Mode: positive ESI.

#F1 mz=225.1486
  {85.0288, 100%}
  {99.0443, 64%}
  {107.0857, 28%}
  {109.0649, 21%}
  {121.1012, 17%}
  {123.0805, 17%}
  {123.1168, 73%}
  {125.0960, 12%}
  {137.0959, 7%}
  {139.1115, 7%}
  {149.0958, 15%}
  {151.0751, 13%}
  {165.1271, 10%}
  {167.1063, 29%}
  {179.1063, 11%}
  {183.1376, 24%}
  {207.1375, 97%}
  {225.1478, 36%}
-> The ion is C13H21O3+. Retention time: 313 s.
Peak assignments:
  225.1478 precursor
  207.1375 C13H19O2+ (H2O lost)
  183.1376 C11H19O2+ (C2H2O lost)
  179.1063 C11H15O2+ (C2H6O lost)
  167.1063 C10H15O2+ (C3H6O lost)
  165.1271 C11H17O+ (C2H4O2 lost)
  151.0751 C9H11O2+ (C4H10O lost)
  139.1115 C9H15O+ (C4H6O2 lost)
  137.0959 C9H13O+ (C4H8O2 lost)
  125.0960 C8H13O+
  123.1168 C9H15+
  109.0649 C7H9O+
  107.0857 C8H11+
  99.0443 C5H7O2+
  85.0288 C4H5O2+

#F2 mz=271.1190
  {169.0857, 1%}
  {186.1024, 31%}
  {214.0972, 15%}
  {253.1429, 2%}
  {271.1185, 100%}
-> Ion C14H15N4O2+, likely [M+H]+ of C14H14N4O2; structure open. Likely class: Pteridines and derivatives. Retention time: 315 s.
Peak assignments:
  271.1185 precursor
  214.0972 C12H12N3O+ (C2H3NO lost)
  186.1024 C11H12N3+ (C3H3NO2 lost)
Chance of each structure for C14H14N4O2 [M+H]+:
  3,7,8,10-tetramethylbenzo[g]pteridine-2,4-dione, Cc1cc2nc3c(=O)n(C)c(=O)nc-3n(C)c2cc1C: 24%
  1,3,7,8-tetramethylbenzo[g]pteridine-2,4-dione, Cc1cc2nc3c(=O)n(C)c(=O)n(C)c3nc2cc1C: 4%
  not listed: 72%

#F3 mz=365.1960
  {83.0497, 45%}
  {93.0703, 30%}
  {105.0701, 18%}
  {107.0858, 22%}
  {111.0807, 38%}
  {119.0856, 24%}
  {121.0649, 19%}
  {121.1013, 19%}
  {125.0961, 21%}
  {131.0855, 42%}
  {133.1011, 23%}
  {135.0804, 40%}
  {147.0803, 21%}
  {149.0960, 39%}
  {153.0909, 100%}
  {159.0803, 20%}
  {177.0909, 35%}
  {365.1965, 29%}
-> The ion is C20H29O6+. Retention time: 324 s.
Peak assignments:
  365.1965 precursor
  177.0909 C11H13O2+
  159.0803 C11H11O+
  153.0909 C9H13O2+
  147.0803 C10H11O+
  131.0855 C10H11+
  125.0961 C8H13O+
  121.0649 C8H9O+
  119.0856 C9H11+
  111.0807 C7H11O+
  107.0858 C8H11+
  105.0701 C8H9+
  93.0703 C7H9+
  83.0497 C5H7O+

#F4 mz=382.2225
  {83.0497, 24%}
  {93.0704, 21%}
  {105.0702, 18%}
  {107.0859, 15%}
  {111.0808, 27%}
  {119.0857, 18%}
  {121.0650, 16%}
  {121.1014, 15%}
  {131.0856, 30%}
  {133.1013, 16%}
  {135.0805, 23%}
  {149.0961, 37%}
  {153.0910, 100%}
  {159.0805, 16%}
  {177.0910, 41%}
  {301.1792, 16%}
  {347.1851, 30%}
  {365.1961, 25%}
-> Ion C20H32NO6+, likely [M+NH4]+ of C20H28O6; structure open. Retention time: 325 s.
Peak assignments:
  365.1961 C20H29O6+ (NH3 lost)
  347.1851 C20H27O5+ (H2O + NH3 lost)
  301.1792 C19H25O3+ (CH7NO3 lost)
  177.0910 C11H13O2+
  159.0805 C11H11O+
  153.0910 C9H13O2+
  131.0856 C10H11+
  121.0650 C8H9O+
  119.0857 C9H11+
  111.0808 C7H11O+
  107.0859 C8H11+
  105.0702 C8H9+
  93.0704 C7H9+
  83.0497 C5H7O+

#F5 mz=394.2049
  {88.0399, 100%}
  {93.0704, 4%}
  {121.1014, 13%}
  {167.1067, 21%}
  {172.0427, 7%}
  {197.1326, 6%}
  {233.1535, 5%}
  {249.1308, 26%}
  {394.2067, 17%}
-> The ion is C15H33NNaO9+. Another ion of the same compound would help confirm this. Retention time: 303 s.
Peak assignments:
  394.2067 precursor
  197.1326 C15H17+
  167.1067 C10H15O2+
  93.0704 C7H9+
  88.0399 C3H6NO2+

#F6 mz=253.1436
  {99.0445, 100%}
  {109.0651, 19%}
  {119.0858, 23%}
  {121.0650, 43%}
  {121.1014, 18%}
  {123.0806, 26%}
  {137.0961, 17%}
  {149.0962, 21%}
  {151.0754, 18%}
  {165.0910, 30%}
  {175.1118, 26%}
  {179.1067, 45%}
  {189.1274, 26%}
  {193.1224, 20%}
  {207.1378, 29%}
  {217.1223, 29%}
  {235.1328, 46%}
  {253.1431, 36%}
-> Ion C14H21O4+, likely [M+H]+ of C14H20O4; structure open. Retention time: 318 s.
Peak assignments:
  253.1431 precursor
  235.1328 C14H19O3+ (H2O lost)
  217.1223 C14H17O2+ (2 H2O lost)
  207.1378 C13H19O2+ (CH2O2 lost)
  193.1224 C12H17O2+ (C2H4O2 lost)
  189.1274 C13H17O+ (CH2O2 + H2O lost)
  179.1067 C11H15O2+ (C3H6O2 lost)
  175.1118 C12H15O+ (C2H6O3 lost)
  165.0910 C10H13O2+ (C4H8O2 lost)
  151.0754 C9H11O2+
  137.0961 C9H13O+
  121.0650 C8H9O+
  119.0858 C9H11+
  109.0651 C7H9O+
  99.0445 C5H7O2+

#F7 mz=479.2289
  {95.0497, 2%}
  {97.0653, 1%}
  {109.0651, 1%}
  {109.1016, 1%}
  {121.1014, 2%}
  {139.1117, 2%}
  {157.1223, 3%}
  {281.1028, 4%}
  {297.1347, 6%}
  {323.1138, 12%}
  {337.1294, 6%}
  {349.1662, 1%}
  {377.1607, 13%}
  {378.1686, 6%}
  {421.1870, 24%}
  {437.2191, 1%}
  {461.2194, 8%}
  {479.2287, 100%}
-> Ion C26H31N4O5+, likely [M+H]+ of C26H30N4O5; structure open. Retention time: 306 s.
Peak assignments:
  479.2287 precursor
  461.2194 C26H29N4O4+ (H2O lost)
  437.2191 C24H29N4O4+ (C2H2O lost)
  421.1870 C23H25N4O4+ (C3H6O lost)
  378.1686 C21H22N4O3+•
  377.1607 C21H21N4O3+
  349.1662 C20H21N4O2+
  337.1294 C18H17N4O3+
  323.1138 C17H15N4O3+
  297.1347 C16H17N4O2+
  281.1028 C15H13N4O2+
  157.1223 C9H17O2+
  139.1117 C9H15O+
  109.1016 C8H13+
  109.0651 C7H9O+
  97.0653 C6H9O+
  95.0497 C6H7O+

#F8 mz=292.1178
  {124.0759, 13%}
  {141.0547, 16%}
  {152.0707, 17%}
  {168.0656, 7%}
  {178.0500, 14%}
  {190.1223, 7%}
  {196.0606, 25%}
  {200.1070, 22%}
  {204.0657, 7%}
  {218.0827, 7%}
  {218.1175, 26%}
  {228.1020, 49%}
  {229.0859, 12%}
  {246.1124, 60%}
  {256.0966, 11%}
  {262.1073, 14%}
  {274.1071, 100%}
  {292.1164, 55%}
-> Not annotated. Retention time: 321 s.

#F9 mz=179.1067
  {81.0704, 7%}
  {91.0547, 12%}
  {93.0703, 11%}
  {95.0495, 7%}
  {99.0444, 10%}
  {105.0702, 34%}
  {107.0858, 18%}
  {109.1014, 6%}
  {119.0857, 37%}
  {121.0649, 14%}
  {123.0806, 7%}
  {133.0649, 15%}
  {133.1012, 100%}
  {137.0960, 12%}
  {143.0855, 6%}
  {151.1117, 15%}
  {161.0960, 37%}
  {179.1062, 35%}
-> The ion is C11H15O2+. Retention time: 309 s.
Peak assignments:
  179.1062 precursor
  161.0960 C11H13O+ (H2O lost)
  151.1117 C10H15O+ (CO lost)
  143.0855 C11H11+ (2 H2O lost)
  137.0960 C9H13O+ (C2H2O lost)
  133.0649 C9H9O+ (C2H6O lost)
  121.0649 C8H9O+ (C3H6O lost)
  119.0857 C9H11+ (C2H4O2 lost)
  109.1014 C8H13+ (C3H2O2 lost)
  107.0858 C8H11+ (C3H4O2 lost)
  105.0702 C8H9+ (C3H6O2 lost)
  99.0444 C5H7O2+ (C6H8 lost)
  95.0495 C6H7O+ (C5H8O lost)
  93.0703 C7H9+ (C4H6O2 lost)
  91.0547 C7H7+ (C4H8O2 lost)
  81.0704 C6H9+ (C5H6O2 lost)

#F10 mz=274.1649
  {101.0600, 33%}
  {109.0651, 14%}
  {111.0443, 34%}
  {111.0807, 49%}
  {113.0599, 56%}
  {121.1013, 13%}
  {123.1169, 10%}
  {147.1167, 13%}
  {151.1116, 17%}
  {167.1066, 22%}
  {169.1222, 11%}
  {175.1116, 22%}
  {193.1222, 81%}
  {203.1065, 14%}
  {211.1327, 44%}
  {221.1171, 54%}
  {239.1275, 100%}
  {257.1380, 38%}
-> The ion is C13H24NO5+. Retention time: 305 s.
Peak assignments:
  257.1380 C13H21O5+ (NH3 lost)
  239.1275 C13H19O4+ (H2O + NH3 lost)
  221.1171 C13H17O3+ (2 H2O + NH3 lost)
  211.1327 C12H19O3+ (CH5NO2 lost)
  203.1065 C13H15O2+ (H9NO3 lost)
  193.1222 C12H17O2+ (CH7NO3 lost)
  175.1116 C12H15O+ (CH9NO4 lost)
  169.1222 C10H17O2+
  167.1066 C10H15O2+
  151.1116 C10H15O+
  147.1167 C11H15+
  123.1169 C9H15+
  113.0599 C6H9O2+
  111.0807 C7H11O+
  111.0443 C6H7O2+
  109.0651 C7H9O+
  101.0600 C5H9O2+

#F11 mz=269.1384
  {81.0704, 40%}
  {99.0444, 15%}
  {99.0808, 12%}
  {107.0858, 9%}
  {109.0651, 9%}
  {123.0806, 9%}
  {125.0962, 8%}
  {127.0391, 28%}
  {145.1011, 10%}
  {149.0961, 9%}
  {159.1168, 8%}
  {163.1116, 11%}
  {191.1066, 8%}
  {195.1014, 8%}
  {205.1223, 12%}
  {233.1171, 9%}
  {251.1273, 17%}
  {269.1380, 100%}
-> The ion is C14H21O5+. Retention time: 310 s.
Peak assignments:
  269.1380 precursor
  251.1273 C14H19O4+ (H2O lost)
  233.1171 C14H17O3+ (2 H2O lost)
  205.1223 C13H17O2+ (CH2O2 + H2O lost)
  195.1014 C11H15O3+ (C3H6O2 lost)
  191.1066 C12H15O2+ (C2H6O3 lost)
  163.1116 C11H15O+
  159.1168 C12H15+
  127.0391 C6H7O3+
  125.0962 C8H13O+
  109.0651 C7H9O+
  107.0858 C8H11+
  99.0808 C6H11O+
  99.0444 C5H7O2+
  81.0704 C6H9+

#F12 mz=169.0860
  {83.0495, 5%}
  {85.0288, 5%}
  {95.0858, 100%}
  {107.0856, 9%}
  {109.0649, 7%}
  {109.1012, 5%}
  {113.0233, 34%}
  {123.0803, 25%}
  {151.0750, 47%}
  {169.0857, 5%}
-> The ion is C9H13O3+. Retention time: 313 s.
Peak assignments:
  169.0857 precursor
  151.0750 C9H11O2+ (H2O lost)
  113.0233 C5H5O3+ (C4H8 lost)
  109.0649 C7H9O+ (C2H4O2 lost)
  107.0856 C8H11+ (CH2O3 lost)
  95.0858 C7H11+ (C2H2O3 lost)
  85.0288 C4H5O2+ (C5H8O lost)
  83.0495 C5H7O+ (C4H6O2 lost)

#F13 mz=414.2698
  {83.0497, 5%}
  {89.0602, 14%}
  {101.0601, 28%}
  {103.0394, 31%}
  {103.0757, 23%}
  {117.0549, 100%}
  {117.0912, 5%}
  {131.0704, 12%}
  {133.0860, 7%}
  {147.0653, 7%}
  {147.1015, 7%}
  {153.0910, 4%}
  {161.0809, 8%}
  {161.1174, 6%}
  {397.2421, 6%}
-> Ion C18H40NO9+, likely [M+NH4]+ of C18H36O9; structure open. Retention time: 325 s.
Peak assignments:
  161.1174 C8H17O3+
  161.0809 C7H13O4+
  153.0910 C9H13O2+
  147.1015 C7H15O3+
  147.0653 C6H11O4+
  131.0704 C6H11O3+
  117.0912 C6H13O2+
  117.0549 C5H9O3+
  103.0757 C5H11O2+
  103.0394 C4H7O3+
  101.0601 C5H9O2+
  89.0602 C4H9O2+
  83.0497 C5H7O+
Chance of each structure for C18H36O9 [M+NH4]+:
  COC(=O)COCCOCCOCCOCCOCCOCCOC(C)C: 19%
  CCOCCOCCOCCOCCOCCOCCOCCC(=O)OC: 8%
  not listed: 73%

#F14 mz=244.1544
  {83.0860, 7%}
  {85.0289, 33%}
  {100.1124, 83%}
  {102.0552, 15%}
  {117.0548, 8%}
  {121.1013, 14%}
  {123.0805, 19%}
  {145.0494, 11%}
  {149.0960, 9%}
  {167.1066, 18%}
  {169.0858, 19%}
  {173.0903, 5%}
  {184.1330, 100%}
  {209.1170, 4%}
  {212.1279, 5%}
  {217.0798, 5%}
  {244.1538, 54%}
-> The ion is C12H22NO4+. Retention time: 313 s.
Peak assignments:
  244.1538 precursor
  212.1279 C11H18NO3+ (CH4O lost)
  209.1170 C12H17O3+ (H2O + NH3 lost)
  184.1330 C10H18NO2+ (C2H4O2 lost)
  169.0858 C9H13O3+ (C3H9NO lost)
  167.1066 C10H15O2+ (C2H7NO2 lost)
  145.0494 C6H9O4+ (C6H13N lost)
  117.0548 C5H9O3+
  102.0552 C4H8NO2+
  100.1124 C6H14N+
  85.0289 C4H5O2+
  83.0860 C6H11+

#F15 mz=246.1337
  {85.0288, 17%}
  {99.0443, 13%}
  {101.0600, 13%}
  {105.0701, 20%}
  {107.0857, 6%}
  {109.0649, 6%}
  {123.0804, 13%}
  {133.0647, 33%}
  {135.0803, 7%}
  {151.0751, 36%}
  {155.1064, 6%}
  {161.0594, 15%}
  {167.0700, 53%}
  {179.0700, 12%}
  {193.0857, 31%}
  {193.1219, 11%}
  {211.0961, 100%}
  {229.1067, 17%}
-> Ion C11H20NO5+, likely [M+NH4]+ of C11H16O5; structure open. Retention time: 315 s.
Peak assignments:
  229.1067 C11H17O5+ (NH3 lost)
  211.0961 C11H15O4+ (H2O + NH3 lost)
  193.0857 C11H13O3+ (2 H2O + NH3 lost)
  179.0700 C10H11O3+ (CH9NO2 lost)
  167.0700 C9H11O3+ (C2H9NO2 lost)
  161.0594 C10H9O2+ (CH11NO3 lost)
  155.1064 C9H15O2+ (C2H5NO3 lost)
  151.0751 C9H11O2+ (C2H9NO3 lost)
  133.0647 C9H9O+
  109.0649 C7H9O+
  107.0857 C8H11+
  105.0701 C8H9+
  101.0600 C5H9O2+
  99.0443 C5H7O2+
  85.0288 C4H5O2+

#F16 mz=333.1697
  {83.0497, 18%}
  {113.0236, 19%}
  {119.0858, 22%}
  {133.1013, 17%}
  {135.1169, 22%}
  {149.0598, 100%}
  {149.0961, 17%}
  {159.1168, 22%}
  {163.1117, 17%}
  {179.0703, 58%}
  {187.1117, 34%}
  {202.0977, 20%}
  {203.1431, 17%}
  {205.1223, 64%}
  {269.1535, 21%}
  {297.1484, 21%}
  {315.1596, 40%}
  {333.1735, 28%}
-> The ion is C19H25O5+. Retention time: 311 s.
Peak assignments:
  333.1735 precursor
  315.1596 C19H23O4+ (H2O lost)
  297.1484 C19H21O3+ (2 H2O lost)
  269.1535 C18H21O2+ (CH2O2 + H2O lost)
  205.1223 C13H17O2+
  203.1431 C14H19O+
  187.1117 C13H15O+
  179.0703 C10H11O3+
  163.1117 C11H15O+
  159.1168 C12H15+
  149.0598 C9H9O2+
  135.1169 C10H15+
  119.0858 C9H11+
  113.0236 C5H5O3+
  83.0497 C5H7O+

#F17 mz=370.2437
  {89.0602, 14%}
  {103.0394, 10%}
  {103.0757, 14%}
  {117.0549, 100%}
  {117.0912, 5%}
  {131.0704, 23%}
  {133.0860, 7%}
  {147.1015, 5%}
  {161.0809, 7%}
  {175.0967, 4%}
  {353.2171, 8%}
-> Ion C16H36NO8+, likely [M+NH4]+ of C16H32O8; structure open. Retention time: 313 s.
Peak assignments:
  353.2171 C16H33O8+ (NH3 lost)
  175.0967 C8H15O4+
  161.0809 C7H13O4+
  147.1015 C7H15O3+
  131.0704 C6H11O3+
  117.0912 C6H13O2+
  117.0549 C5H9O3+
  103.0757 C5H11O2+
  103.0394 C4H7O3+
  89.0602 C4H9O2+

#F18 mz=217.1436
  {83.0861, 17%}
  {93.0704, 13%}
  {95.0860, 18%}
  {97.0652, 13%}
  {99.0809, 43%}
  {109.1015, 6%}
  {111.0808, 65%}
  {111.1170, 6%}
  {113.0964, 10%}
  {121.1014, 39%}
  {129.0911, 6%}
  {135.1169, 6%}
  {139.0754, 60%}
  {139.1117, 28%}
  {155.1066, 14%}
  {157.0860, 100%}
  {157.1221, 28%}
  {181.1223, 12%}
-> Ion C11H21O4+, likely [M+H]+ of C11H20O4; structure open. Retention time: 322 s.
Peak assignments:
  181.1223 C11H17O2+ (2 H2O lost)
  157.1221 C9H17O2+ (C2H4O2 lost)
  157.0860 C8H13O3+ (C3H8O lost)
  155.1066 C9H15O2+ (C2H6O2 lost)
  139.1117 C9H15O+ (C2H6O3 lost)
  139.0754 C8H11O2+ (C3H10O2 lost)
  135.1169 C10H15+ (CH6O4 lost)
  129.0911 C7H13O2+ (C4H8O2 lost)
  113.0964 C7H13O+
  111.1170 C8H15+
  111.0808 C7H11O+
  109.1015 C8H13+
  99.0809 C6H11O+
  97.0652 C6H9O+
  95.0860 C7H11+
  93.0704 C7H9+
  83.0861 C6H11+

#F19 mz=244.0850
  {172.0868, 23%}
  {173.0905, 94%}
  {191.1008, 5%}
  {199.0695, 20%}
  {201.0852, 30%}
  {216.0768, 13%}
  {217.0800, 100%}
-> No confident match or formula. Retention time: 320 s.

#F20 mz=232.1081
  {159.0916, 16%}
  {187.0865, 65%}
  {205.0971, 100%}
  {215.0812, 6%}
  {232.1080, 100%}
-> Ion C12H14N3O2+, likely [M+H]+ of C12H13N3O2; structure open. Retention time: 323 s.
Peak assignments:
  232.1080 precursor
  215.0812 C12H11N2O2+ (NH3 lost)
  205.0971 C11H13N2O2+ (HCN lost)
  187.0865 C11H11N2O+ (CH3NO lost)
  159.0916 C10H11N2+ (C2H3NO2 lost)
Chance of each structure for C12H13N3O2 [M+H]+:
  4,6,7-trimethyl-3-oxoquinoxaline-2-carboxamide, Cc1cc2nc(C(N)=O)c(=O)n(C)c2cc1C: 43%
  not listed: 57%

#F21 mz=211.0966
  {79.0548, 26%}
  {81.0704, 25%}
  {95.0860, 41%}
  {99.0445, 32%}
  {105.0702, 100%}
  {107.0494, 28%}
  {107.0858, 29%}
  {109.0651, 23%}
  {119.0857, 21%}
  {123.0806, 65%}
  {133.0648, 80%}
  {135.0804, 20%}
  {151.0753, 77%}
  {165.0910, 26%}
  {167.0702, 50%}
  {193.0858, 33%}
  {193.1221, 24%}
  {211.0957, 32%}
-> The ion is C11H15O4+. Possibly an in-source product of F15. Retention time: 316 s.
Peak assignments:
  211.0957 precursor
  193.0858 C11H13O3+ (H2O lost)
  167.0702 C9H11O3+ (C2H4O lost)
  165.0910 C10H13O2+ (CH2O2 lost)
  151.0753 C9H11O2+ (C2H4O2 lost)
  133.0648 C9H9O+ (C2H6O3 lost)
  119.0857 C9H11+ (C2H4O4 lost)
  109.0651 C7H9O+
  107.0858 C8H11+
  107.0494 C7H7O+
  105.0702 C8H9+
  99.0445 C5H7O2+
  95.0860 C7H11+
  81.0704 C6H9+
  79.0548 C6H7+

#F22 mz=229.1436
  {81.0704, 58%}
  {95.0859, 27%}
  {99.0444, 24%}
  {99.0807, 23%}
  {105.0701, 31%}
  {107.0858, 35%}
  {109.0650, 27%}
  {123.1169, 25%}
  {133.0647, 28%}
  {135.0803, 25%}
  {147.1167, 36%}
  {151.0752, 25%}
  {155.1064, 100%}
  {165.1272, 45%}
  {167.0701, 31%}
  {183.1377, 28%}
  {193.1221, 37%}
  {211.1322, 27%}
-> Ion C12H21O4+, likely [M+H]+ of C12H20O4; structure open. Retention time: 316 s.
Peak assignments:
  211.1322 C12H19O3+ (H2O lost)
  193.1221 C12H17O2+ (2 H2O lost)
  183.1377 C11H19O2+ (CH2O2 lost)
  167.0701 C9H11O3+ (C3H10O lost)
  165.1272 C11H17O+ (CH2O2 + H2O lost)
  155.1064 C9H15O2+ (C3H6O2 lost)
  151.0752 C9H11O2+ (C3H10O2 lost)
  147.1167 C11H15+ (CH6O4 lost)
  133.0647 C9H9O+ (C3H12O3 lost)
  123.1169 C9H15+
  109.0650 C7H9O+
  107.0858 C8H11+
  105.0701 C8H9+
  99.0807 C6H11O+
  99.0444 C5H7O2+
  95.0859 C7H11+
  81.0704 C6H9+

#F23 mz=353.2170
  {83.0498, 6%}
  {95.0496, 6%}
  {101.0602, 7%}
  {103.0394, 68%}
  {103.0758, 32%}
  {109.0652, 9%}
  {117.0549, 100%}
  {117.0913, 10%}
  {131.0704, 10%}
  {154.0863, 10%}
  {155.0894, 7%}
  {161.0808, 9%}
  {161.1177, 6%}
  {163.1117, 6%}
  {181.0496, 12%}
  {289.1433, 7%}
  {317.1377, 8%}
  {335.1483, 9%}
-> Ion C16H33O8+, likely [M+H]+ of C16H32O8; structure open. Retention time: 317 s.
Peak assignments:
  181.0496 C9H9O4+
  163.1117 C11H15O+
  161.1177 C8H17O3+
  161.0808 C7H13O4+
  131.0704 C6H11O3+
  117.0913 C6H13O2+
  117.0549 C5H9O3+
  109.0652 C7H9O+
  103.0758 C5H11O2+
  103.0394 C4H7O3+
  101.0602 C5H9O2+
  95.0496 C6H7O+
  83.0498 C5H7O+

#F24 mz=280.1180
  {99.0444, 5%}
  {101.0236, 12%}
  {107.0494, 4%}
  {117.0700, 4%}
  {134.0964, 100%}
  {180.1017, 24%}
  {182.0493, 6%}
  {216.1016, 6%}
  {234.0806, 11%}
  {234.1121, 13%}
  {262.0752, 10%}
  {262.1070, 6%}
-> Ion C14H18NO5+, likely [M+H]+ of C14H17NO5; structure open. Retention time: 307 s.
Peak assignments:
  262.1070 C14H16NO4+ (H2O lost)
  234.1121 C13H16NO3+ (CH2O2 lost)
  216.1016 C13H14NO2+ (CH2O2 + H2O lost)
  180.1017 C10H14NO2+
  134.0964 C9H12N+
  117.0700 C9H9+
  107.0494 C7H7O+
  101.0236 C4H5O3+
  99.0444 C5H7O2+

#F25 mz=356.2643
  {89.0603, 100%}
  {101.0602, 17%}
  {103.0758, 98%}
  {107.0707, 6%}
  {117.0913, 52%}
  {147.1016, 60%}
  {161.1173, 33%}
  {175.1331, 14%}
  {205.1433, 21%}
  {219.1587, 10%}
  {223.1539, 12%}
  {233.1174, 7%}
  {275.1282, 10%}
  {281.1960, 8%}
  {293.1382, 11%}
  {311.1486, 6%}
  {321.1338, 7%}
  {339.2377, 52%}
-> Ion C16H38NO7+, likely [M+NH4]+ of C16H34O7; structure open. Retention time: 306 s.
Peak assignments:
  339.2377 C16H35O7+ (NH3 lost)
  281.1960 C13H29O6+ (C3H9NO lost)
  223.1539 C10H23O5+
  175.1331 C9H19O3+
  161.1173 C8H17O3+
  147.1016 C7H15O3+
  117.0913 C6H13O2+
  107.0707 C4H11O3+
  103.0758 C5H11O2+
  101.0602 C5H9O2+
  89.0603 C4H9O2+
Chance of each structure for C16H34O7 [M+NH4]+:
  OCCCOCCCOCCCOCCCOCCOCCO (in silico): 7%
  CC(O)COC(C)COC(C)COC(C)COCCOCCO: 4%
  not listed: 89%

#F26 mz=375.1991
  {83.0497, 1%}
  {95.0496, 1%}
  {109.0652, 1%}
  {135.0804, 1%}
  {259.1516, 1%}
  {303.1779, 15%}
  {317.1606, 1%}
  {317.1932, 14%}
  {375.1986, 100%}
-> Ion C16H32NaO8+, likely [M+Na]+ of C16H32O8; structure open. Likely class: Carboxylic acids and derivatives. Retention time: 314 s.
Peak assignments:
  375.1986 precursor
  317.1932 C14H30NaO6+ (C2H2O2 lost)
  303.1779 C13H28NaO6+ (C3H4O2 lost)
  259.1516 C11H24NaO5+
  109.0652 C7H9O+
  95.0496 C6H7O+
  83.0497 C5H7O+

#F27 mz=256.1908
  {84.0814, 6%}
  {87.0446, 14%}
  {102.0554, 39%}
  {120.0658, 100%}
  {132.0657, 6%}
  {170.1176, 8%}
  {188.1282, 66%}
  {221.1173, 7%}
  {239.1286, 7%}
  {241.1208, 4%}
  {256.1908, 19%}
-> The ion is C14H26NO3+. Retention time: 312 s.
Peak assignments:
  256.1908 precursor
  188.1282 C9H18NO3+ (C5H8 lost)
  170.1176 C9H16NO2+ (C5H10O lost)
  132.0657 C5H10NO3+
  120.0658 C4H10NO3+
  102.0554 C4H8NO2+
  87.0446 C4H7O2+
  84.0814 C5H10N+

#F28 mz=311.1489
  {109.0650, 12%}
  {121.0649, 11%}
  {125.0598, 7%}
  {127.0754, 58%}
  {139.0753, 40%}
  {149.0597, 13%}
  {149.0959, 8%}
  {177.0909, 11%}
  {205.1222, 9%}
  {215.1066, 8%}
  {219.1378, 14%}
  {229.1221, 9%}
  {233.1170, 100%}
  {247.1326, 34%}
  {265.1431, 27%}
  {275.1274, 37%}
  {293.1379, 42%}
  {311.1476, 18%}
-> Ion C16H23O6+, likely [M+H]+ of C16H22O6; structure open. Retention time: 307 s.
Peak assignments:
  311.1476 precursor
  293.1379 C16H21O5+ (H2O lost)
  275.1274 C16H19O4+ (2 H2O lost)
  265.1431 C15H21O4+ (CH2O2 lost)
  247.1326 C15H19O3+ (CH2O2 + H2O lost)
  233.1170 C14H17O3+ (C2H6O3 lost)
  229.1221 C15H17O2+ (CH6O4 lost)
  219.1378 C14H19O2+ (C2H4O4 lost)
  215.1066 C14H15O2+ (C2H8O4 lost)
  205.1222 C13H17O2+
  177.0909 C11H13O2+
  149.0597 C9H9O2+
  139.0753 C8H11O2+
  127.0754 C7H11O2+
  125.0598 C7H9O2+
  121.0649 C8H9O+
  109.0650 C7H9O+

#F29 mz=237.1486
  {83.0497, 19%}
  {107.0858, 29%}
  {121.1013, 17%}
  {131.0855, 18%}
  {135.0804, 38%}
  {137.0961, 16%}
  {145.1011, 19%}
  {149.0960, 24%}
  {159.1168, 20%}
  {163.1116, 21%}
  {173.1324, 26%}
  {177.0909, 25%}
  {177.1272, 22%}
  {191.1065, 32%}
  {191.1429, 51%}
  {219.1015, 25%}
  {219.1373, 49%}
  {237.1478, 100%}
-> Ion C14H21O3+, likely [M+H]+ of C14H20O3; structure open. Retention time: 303 s.
Peak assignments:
  237.1478 precursor
  219.1373 C14H19O2+ (H2O lost)
  191.1429 C13H19O+ (CH2O2 lost)
  191.1065 C12H15O2+ (C2H6O lost)
  177.1272 C12H17O+ (C2H4O2 lost)
  177.0909 C11H13O2+ (C3H8O lost)
  173.1324 C13H17+ (CH2O2 + H2O lost)
  163.1116 C11H15O+ (C3H6O2 lost)
  159.1168 C12H15+ (C2H6O3 lost)
  137.0961 C9H13O+
  131.0855 C10H11+
  107.0858 C8H11+
  83.0497 C5H7O+

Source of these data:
Organism listed for the study: Bacillariophyta
Mass spectrometer: Q Exactive
Preparation in this study: Culture extracts concentrated by PPL solid-phase extraction; analysed on a Q Exactive LC-MS.
Study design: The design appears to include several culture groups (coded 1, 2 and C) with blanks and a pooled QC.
Sample metadata: extract: PPL solid-phase extraction
Dataset: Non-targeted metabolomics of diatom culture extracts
Tags: Diatom, Exometabolome, Environmental Metabolomics
Accession: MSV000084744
